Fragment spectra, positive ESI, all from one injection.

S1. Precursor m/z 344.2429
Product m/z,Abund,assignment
55.055,7,C4H7+
57.071,7,C4H9+
67.055,7,C5H7+
71.086,9,C5H11+
74.097,12,C4H12N+
79.055,7,C6H7+
80.948,7,
81.070,16,C6H9+
83.086,10,C6H11+
90.977,17,
93.070,7,C7H9+
95.086,36,C7H11+
97.102,14,C7H13+
101.060,12,C5H9O2+
107.086,19,C8H11+
109.102,14,C8H13+
111.044,17,C6H7O2+
121.101,7,C9H13+
124.112,10,C8H14N+
125.060,12,C7H9O2+
125.096,17,C8H13O+
129.055,10,C6H9O3+
135.080,13,C9H11O+
141.091,20,C8H13O2+
142.086,9,C7H12NO2+
142.123,15,C8H16NO+
152.107,15,C9H14NO+
153.091,20,C9H13O2+
158.117,61,C8H16NO2+
159.102,19,C8H15O3+
159.121,7,
163.148,8,C12H19+
170.117,100,C9H16NO2+
171.121,11,
204.123,11,C9H18NO4+
296.258,17,
Which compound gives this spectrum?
The ion is C18H34NO5+. Confidence 0.98. tR 4.7 min.

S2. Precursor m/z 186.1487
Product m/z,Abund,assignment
55.055,10,C4H7+
59.050,10,C3H7O+
67.055,19,C5H7+
70.066,8,
71.050,11,C4H7O+
72.081,12,
81.070,56,C6H9+
83.086,26,C6H11+
84.960,26,
91.055,7,C7H7+
93.070,15,C7H9+
95.086,9,C7H11+
98.097,9,
105.070,7,C8H9+
107.086,9,C8H11+
109.101,18,C8H13+
111.081,14,C7H11O+
115.123,8,
116.952,25,
116.997,8,
117.960,15,
118.967,20,
119.975,24,
123.081,10,C8H11O+
123.117,100,C9H15+
124.120,13,
133.101,48,C10H13+
134.962,8,
141.127,9,C9H17O+
144.992,7,
146.030,10,
151.111,12,C10H15O+
163.002,12,
163.965,6,
169.122,11,C10H17O2+
170.118,9,C9H16NO2+
Which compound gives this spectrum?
Ion C10H20NO2+, likely [M+NH4]+ of C10H16O2; structure open. Confidence 0.94. tR 4.7 min.
Structure candidates for C10H16O2 [M+NH4]+, most likely first: 3,6-dimethyl-octahydro-1-benzofuran-2-one, CC1CCC2C(C1)OC(=O)C2C, p=0.08; CC1COC(=O)C2C(C)CCC12, p=0.07; Iridodial, CC(C=O)C1CCC(C)C1C=O, p=0.06; something else, p=0.79

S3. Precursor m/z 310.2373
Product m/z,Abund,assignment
57.071,15,C4H9+
67.055,25,C5H7+
69.071,17,C5H9+
71.086,21,C5H11+
81.070,29,C6H9+
83.086,18,C6H11+
91.055,17,C7H7+
93.070,38,C7H9+
95.050,21,C6H7O+
95.086,56,C7H11+
99.081,22,C6H11O+
107.086,22,C8H11+
109.101,36,C8H13+
119.086,22,C9H11+
121.101,16,C9H13+
123.080,15,C8H11O+
133.101,20,C10H13+
135.080,15,C9H11O+
135.117,15,C10H15+
137.096,34,C9H13O+
149.096,18,C10H13O+
149.132,21,C11H17+
151.112,72,C10H15O+
155.107,43,C9H15O2+
159.117,27,C12H15+
161.096,15,C11H13O+
163.112,14,C11H15O+
177.127,49,C12H17O+
247.205,16,
257.190,20,C18H25O+
275.200,100,C18H27O2+
276.204,25,
292.227,77,C18H30NO2+
293.211,57,C18H29O3+
293.230,22,
294.214,16,
Annotation?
The ion is C18H32NO3+. Confidence 1.00. tR 4.5 min.

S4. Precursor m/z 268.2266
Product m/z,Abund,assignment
55.019,16,C3H3O+
55.055,25,C4H7+
57.071,66,C4H9+
67.055,62,C5H7+
69.070,75,C5H9+
79.055,29,C6H7+
81.070,97,C6H9+
83.086,39,C6H11+
91.055,10,C7H7+
93.070,55,C7H9+
95.086,94,C7H11+
96.089,12,
97.101,26,C7H13+
107.086,54,C8H11+
109.101,87,C8H13+
111.081,11,C7H11O+
111.117,17,C8H15+
121.101,100,C9H13+
123.117,57,C9H15+
125.096,16,C8H13O+
127.112,36,C8H15O+
133.101,17,C10H13+
135.117,81,C10H15+
137.132,14,C10H17+
139.075,14,C8H11O2+
139.112,43,C9H15O+
149.096,10,
149.132,33,C11H17+
205.195,98,C15H25+
206.198,17,
215.179,35,C16H23+
223.205,12,C15H27O+
233.190,47,C16H25O+
251.200,69,C16H27O2+
252.204,13,
268.227,50,C16H30NO2+ (precursor)
Best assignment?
The ion is C16H30NO2+. Confidence 1.00. tR 4.8 min.

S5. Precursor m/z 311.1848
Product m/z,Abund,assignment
57.071,16,C4H9+
67.055,3,
81.070,4,
93.070,4,
95.086,4,
107.086,3,
109.101,3,
111.044,4,C6H7O2+
111.081,2,
119.086,2,
121.101,2,
133.101,2,
135.117,2,
149.132,3,
153.054,9,C8H9O3+
155.106,3,
172.133,3,
173.117,2,
177.127,3,
181.049,3,
181.122,3,
191.106,4,
195.138,2,
209.117,100,C12H17O3+
210.120,14,
212.165,2,
237.112,91,C13H17O4+
238.115,15,
255.122,17,C13H19O5+
256.126,2,
275.200,2,
277.216,7,
293.174,8,C17H25O4+
293.210,4,
294.242,3,
311.185,6,C17H27O5+ (precursor)
Annotation?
The ion is C17H27O5+. Confidence 0.99. tR 4.5 min.

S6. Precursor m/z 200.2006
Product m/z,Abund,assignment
55.055,2,C4H7+
57.071,5,C4H9+
69.070,2,C5H9+
70.066,1,C4H8N+
71.086,3,C5H11+
74.061,3,C3H8NO+
80.948,1,
81.070,4,C6H9+
83.086,2,C6H11+
86.097,1,C5H12N+
88.076,14,C4H10NO+
90.977,3,
91.888,1,
95.086,3,C7H11+
97.101,2,C7H13+
100.076,1,C5H10NO+
102.092,9,C5H12NO+
115.979,3,
116.107,3,C6H14NO+
116.975,1,
121.101,1,
128.139,1,
128.143,6,C8H18N+
128.951,7,
131.974,13,
132.970,4,
135.945,3,
146.961,1,
147.116,1,
149.985,2,
153.992,1,
158.961,3,
159.969,5,
160.964,2,
177.980,2,
200.201,100,C12H26NO+ (precursor)
Annotation?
Ion C12H26NO+, likely [M+H]+ of C12H25NO; structure open. Confidence 0.90. tR 5.1 min.

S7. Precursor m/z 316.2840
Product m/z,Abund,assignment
55.055,29,C4H7+
57.071,57,C4H9+
67.055,43,C5H7+
69.070,74,C5H9+
71.086,34,C5H11+
81.070,100,C6H9+
83.086,84,C6H11+
93.070,23,C7H9+
95.086,96,C7H11+
97.102,90,C7H13+
107.086,22,C8H11+
109.101,68,C8H13+
111.117,32,C8H15+
113.060,20,C6H9O2+
119.086,18,C9H11+
121.101,29,C9H13+
123.117,45,C9H15+
133.101,41,C10H13+
135.117,31,C10H15+
137.096,18,C9H13O+
137.132,21,C10H17+
147.117,34,C11H15+
149.132,25,C11H17+
151.112,18,C10H15O+
161.132,30,C12H17+
163.148,19,C12H19+
175.148,20,
245.226,67,C18H29+
246.229,21,
252.232,25,C16H30NO+
253.235,17,
263.237,70,C18H31O+
264.240,19,
280.263,35,
298.274,26,C18H36NO2+
299.258,24,C18H35O3+
Best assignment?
The ion is C18H38NO3+. Confidence 1.00. tR 4.6 min.

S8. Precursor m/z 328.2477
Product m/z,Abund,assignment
55.055,7,C4H7+
57.071,13,C4H9+
67.055,9,C5H7+
69.070,7,C5H9+
71.050,6,C4H7O+
74.097,15,
79.055,12,C6H7+
81.070,14,C6H9+
83.086,8,C6H11+
90.977,13,
93.070,8,C7H9+
95.086,16,C7H11+
97.065,9,C6H9O+
98.985,15,
105.070,8,C8H9+
107.086,7,C8H11+
109.101,11,C8H13+
119.086,8,C9H11+
121.101,10,C9H13+
123.081,9,C8H11O+
133.101,7,C10H13+
135.003,7,
135.117,7,C10H15+
139.076,6,C8H11O2+
140.107,7,
149.132,8,C11H17+
151.075,7,C9H11O2+
155.106,6,C9H15O2+
188.914,6,
253.117,7,
268.263,100,
269.267,13,
275.200,8,C18H27O2+
277.215,22,
294.243,19,
295.225,8,
Best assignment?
The ion is C18H34NO4+. Confidence 0.97. tR 4.7 min.

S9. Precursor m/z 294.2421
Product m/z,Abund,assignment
57.071,22,C4H9+
67.055,17,C5H7+
69.070,16,C5H9+
71.086,95,C5H11+
79.055,14,C6H7+
81.070,34,C6H9+
83.086,16,C6H11+
85.102,23,C6H13+
89.060,100,
90.977,23,
93.070,25,C7H9+
95.086,31,C7H11+
99.081,43,C6H11O+
107.086,17,C8H11+
109.101,14,C8H13+
119.086,14,C9H11+
121.101,27,C9H13+
133.086,31,
133.101,15,C10H13+
135.117,26,C10H15+
145.101,10,C11H13+
147.117,9,C11H15+
149.132,10,C11H17+
151.096,58,
151.112,22,C10H15O+
161.132,27,C12H17+
163.112,12,C11H15O+
175.148,10,C13H19+
179.143,39,C12H19O+
196.169,18,C12H22NO+
241.195,10,C18H25+
259.205,18,C18H27O+
277.216,20,C18H29O2+
277.237,23,
279.231,13,
294.242,12,C18H32NO2+ (precursor)
What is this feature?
The ion is C18H32NO2+. Confidence 1.00. tR 5.0 min.

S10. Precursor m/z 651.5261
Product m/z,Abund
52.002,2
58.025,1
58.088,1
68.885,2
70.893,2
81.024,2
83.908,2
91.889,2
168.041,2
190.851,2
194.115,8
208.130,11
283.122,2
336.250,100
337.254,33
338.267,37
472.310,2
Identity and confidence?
Not annotated. tR 4.7 min.

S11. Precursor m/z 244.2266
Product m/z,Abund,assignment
55.055,5,C4H7+
57.071,6,C4H9+
69.070,30,C5H9+
81.070,15,C6H9+
83.086,25,C6H11+
85.065,13,C5H9O+
90.977,7,
93.070,6,C7H9+
95.086,58,C7H11+
97.102,6,C7H13+
99.081,12,C6H11O+
107.086,26,C8H11+
107.967,14,
109.101,47,C8H13+
110.105,6,
111.117,5,C8H15+
121.101,42,C9H13+
122.105,4,
123.117,36,C9H15+
124.120,5,
127.112,12,C8H15O+
135.117,39,
139.112,6,
141.127,5,C9H17O+
149.132,44,C11H17+
150.136,7,
151.148,56,C11H19+
152.152,6,
153.127,5,
165.164,4,C12H21+
167.143,5,C11H19O+
191.179,100,C14H23+
192.183,19,
209.190,5,C14H25O+
227.200,73,C14H27O2+
228.203,15,
Best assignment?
The ion is C14H30NO2+. Confidence 1.00. tR 4.8 min.

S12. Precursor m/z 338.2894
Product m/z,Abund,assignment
57.071,18,C4H9+
67.055,5,C5H7+
71.086,49,C5H11+
81.070,6,C6H9+
85.102,24,C6H13+
89.060,100,
90.063,4,
93.070,5,C7H9+
95.086,7,C7H11+
99.081,16,C6H11O+
105.070,5,C8H9+
107.070,6,C4H11O3+
121.101,7,C9H13+
133.086,38,
135.117,7,C10H15+
145.101,6,C11H13+
147.117,4,
151.096,5,C6H15O4+
151.112,11,C10H15O+
161.132,15,C12H17+
163.112,5,C11H15O+
175.148,5,C13H19+
177.112,7,
179.143,12,C12H19O+
195.122,26,C8H19O5+
196.169,18,
215.200,5,
217.195,4,
241.195,6,
259.205,13,
276.232,7,
277.216,18,
294.242,32,
299.062,4,
321.263,31,
322.266,8,
Annotation?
Ion C17H40NO5+, likely [M+NH4]+ of C17H36O5; structure open. Class: Organooxygen compounds. Confidence 0.97. tR 5.1 min.
Structure candidates for C17H36O5 [M+NH4]+, most likely first: 2-[2-[2-(2-nonoxyethoxy)ethoxy]ethoxy]ethanol, CCCCCCCCCOCCOCCOCCOCCO, p=0.10; 2-[2-[2-[2-(6-methyloctoxy)ethoxy]ethoxy]ethoxy]ethanol, CCC(C)CCCCCOCCOCCOCCOCCO, p=0.05; 2-[2-[2-[2-(7-methyloctoxy)ethoxy]ethoxy]ethoxy]ethanol, CC(C)CCCCCCOCCOCCOCCOCCO, p=0.03; something else, p=0.82

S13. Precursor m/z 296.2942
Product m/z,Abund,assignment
55.055,27,C4H7+
57.071,50,C4H9+
57.910,6,
60.045,22,C2H6NO+
63.982,6,
67.055,17,C5H7+
69.071,46,C5H9+
70.976,7,
71.086,22,C5H11+
74.097,8,C4H12N+
80.948,20,
81.070,32,C6H9+
82.945,19,
83.086,44,C6H11+
85.102,16,C6H13+
90.977,33,
91.888,17,
95.086,32,C7H11+
97.101,57,C7H13+
107.086,10,C8H11+
109.101,22,C8H13+
111.117,12,C8H15+
121.101,17,C9H13+
125.133,8,C9H17+
135.117,11,C10H15+
149.132,10,C11H17+
163.148,9,
175.148,8,
232.927,10,
254.284,36,C17H36N+
255.287,10,
279.232,11,
296.294,100,C19H38NO+ (precursor)
What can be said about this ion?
The ion is C19H38NO+. Confidence 0.99. tR 4.9 min.

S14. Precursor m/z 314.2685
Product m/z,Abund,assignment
55.055,14,C4H7+
57.071,36,C4H9+
67.055,43,C5H7+
69.070,37,C5H9+
71.086,23,C5H11+
79.055,14,C6H7+
81.070,100,C6H9+
83.086,31,C6H11+
93.070,27,C7H9+
95.086,95,C7H11+
97.101,23,C7H13+
107.086,24,C8H11+
109.101,61,C8H13+
111.117,13,C8H15+
119.086,17,C9H11+
121.101,50,C9H13+
123.117,48,C9H15+
133.101,19,C10H13+
135.117,29,C10H15+
137.132,26,C10H17+
139.111,18,C9H15O+
147.117,25,C11H15+
149.060,14,
149.132,21,C11H17+
161.132,24,C12H17+
163.148,19,C12H19+
196.169,13,C12H22NO+
217.195,21,C16H25+
235.205,16,C16H27O+
243.210,24,C18H27+
245.226,17,
252.232,28,
261.221,42,C18H29O+
262.224,14,
279.231,65,C18H31O2+
296.258,31,C18H34NO2+
What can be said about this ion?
The ion is C18H36NO3+. Confidence 1.00. tR 4.6 min.

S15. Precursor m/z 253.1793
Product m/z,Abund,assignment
57.071,20,C4H9+
60.045,3,
69.070,7,C5H9+
71.086,3,
75.027,4,
80.948,6,
81.071,3,
82.945,3,
83.022,3,
83.086,5,C6H11+
93.037,6,
95.050,5,C6H7O+
95.086,6,C7H11+
97.029,7,C5H5O2+
97.101,5,C7H13+
99.044,3,
109.101,5,C8H13+
111.117,3,
121.101,5,C9H13+
123.044,8,C7H7O2+
123.117,3,
132.875,3,
135.117,4,C10H15+
137.096,3,
141.054,47,C7H9O3+
142.058,6,
155.085,3,
159.117,3,
179.106,12,C11H15O2+
197.117,100,C11H17O3+
198.120,14,
201.163,3,
212.237,4,
216.218,3,
237.185,4,
253.180,20,C15H25O3+ (precursor)
What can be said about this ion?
Ion C15H25O3+, likely [M+H]+ of C15H24O3; structure open. Confidence 0.92. tR 5.0 min.

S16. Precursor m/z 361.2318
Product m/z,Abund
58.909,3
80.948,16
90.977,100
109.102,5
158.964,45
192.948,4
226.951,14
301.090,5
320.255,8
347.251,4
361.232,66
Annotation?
Unassigned. tR 5.1 min.

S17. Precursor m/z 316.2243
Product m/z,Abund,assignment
55.055,1,C4H7+
57.071,3,C4H9+
64.978,1,
67.055,1,C5H7+
69.070,2,C5H9+
71.050,1,C4H7O+
71.082,1,
71.086,3,C5H11+
77.871,1,
81.070,5,C6H9+
83.086,2,C6H11+
87.106,1,
90.977,2,
91.888,2,
93.070,1,C7H9+
95.086,4,C7H11+
97.101,2,C7H13+
107.085,1,C8H11+
109.101,3,C8H13+
121.101,3,C9H13+
123.117,4,C9H15+
141.127,2,C9H17O+
149.059,1,C9H9O2+
149.132,1,C11H17+
150.063,1,
245.226,2,C18H29+
253.215,2,
270.243,2,
316.224,100,C18H31NNaO2+ (precursor)
What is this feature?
The ion is C18H31NNaO2+. This ion alone may not settle the call. Confidence 0.91. tR 5.2 min.

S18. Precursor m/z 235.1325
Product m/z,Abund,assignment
54.070,2,
57.071,100,C4H9+
58.074,4,
89.060,3,
90.977,7,
91.015,2,
93.070,5,C7H9+
95.086,3,
98.919,3,
107.070,3,
119.958,3,
120.082,2,
125.964,3,
126.972,3,
151.075,6,C9H11O2+
161.059,7,C10H9O2+
172.977,9,
179.070,53,C10H11O3+
180.073,11,
189.127,4,
217.122,12,C14H17O2+
218.112,4,
225.029,3,
235.132,76,C14H19O3+ (precursor)
Annotation?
Ion C14H19O3+, likely [M+H]+ of C14H18O3; structure open. Confidence 0.95. tR 4.6 min.
Structure candidates for C14H18O3 [M+H]+, most likely first: 7-tert-butyl-5,8-dihydroxy-3,4-dihydro-2H-naphthalen-1-one, CC(C)(C)c1cc(O)c2c(c1O)C(=O)CCC2, p=0.09; 1-(3-acetyl-5-tert-butyl-2-hydroxyphenyl)ethanone, CC(=O)c1cc(C(C)(C)C)cc(C(C)=O)c1O, p=0.04; CC(C)(C)c1cc(C(=O)O)c(O)c2c1CCC2, p=0.04; something else, p=0.83

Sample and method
MS platform: Q Exactive
Study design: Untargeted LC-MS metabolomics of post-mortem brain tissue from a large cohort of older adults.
This injection: run type: blank
Dataset: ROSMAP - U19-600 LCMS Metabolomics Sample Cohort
Keywords: brain
MassIVE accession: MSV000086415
